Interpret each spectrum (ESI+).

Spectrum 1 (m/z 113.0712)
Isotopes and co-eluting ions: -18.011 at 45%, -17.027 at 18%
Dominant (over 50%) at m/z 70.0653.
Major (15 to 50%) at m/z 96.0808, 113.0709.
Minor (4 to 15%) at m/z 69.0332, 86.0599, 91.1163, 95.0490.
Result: Ion formula C5H9N2O+; adduct and structure open. RT 569 s. Collision energy 40.
Assigned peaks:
m/z 69.0332 C4H5O+ loss of CH4N2
m/z 70.0653 C4H8N+ loss of HNCO
m/z 86.0599 C4H8NO+ loss of HCN
m/z 113.0709 precursor

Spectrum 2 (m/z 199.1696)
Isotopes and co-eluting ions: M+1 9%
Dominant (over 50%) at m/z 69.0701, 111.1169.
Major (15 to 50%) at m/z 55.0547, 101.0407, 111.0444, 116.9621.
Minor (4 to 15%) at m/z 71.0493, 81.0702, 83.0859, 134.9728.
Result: Ion formula C12H23O2+; adduct and structure open. RT 569 s. Collision energy 40.
Assigned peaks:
m/z 55.0547 C4H7+
m/z 69.0701 C5H9+
m/z 71.0493 C4H7O+
m/z 81.0702 C6H9+
m/z 83.0859 C6H11+
m/z 111.1169 C8H15+ loss of C4H8O2

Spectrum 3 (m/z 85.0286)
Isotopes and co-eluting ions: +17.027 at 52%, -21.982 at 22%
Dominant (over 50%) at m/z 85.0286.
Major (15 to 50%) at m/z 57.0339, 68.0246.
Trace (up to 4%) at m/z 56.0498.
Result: Ion formula C4H5O2+; adduct and structure open. May be an in-source fragment. RT 572 s. Collision energy 40.
Assigned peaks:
m/z 57.0339 C3H5O+ loss of CO
m/z 85.0286 precursor

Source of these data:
Instrument: Thermo Q Exactive HF-X Orbitrap
Study design: Mice were infected intraperitoneally with Escherichia coli and serum was collected 48 hours later to study changes in microbial metabolites. Infected mice are compared with uninfected controls by non-targeted metabolomics.
Run type: pooled QC
Method: positive ion data-dependent MS/MS
Sample: material: Blood (serum); chromatography: HILIC; SeQuant ZIC- pHILIC (150 x 2.1mm,5um)
Project: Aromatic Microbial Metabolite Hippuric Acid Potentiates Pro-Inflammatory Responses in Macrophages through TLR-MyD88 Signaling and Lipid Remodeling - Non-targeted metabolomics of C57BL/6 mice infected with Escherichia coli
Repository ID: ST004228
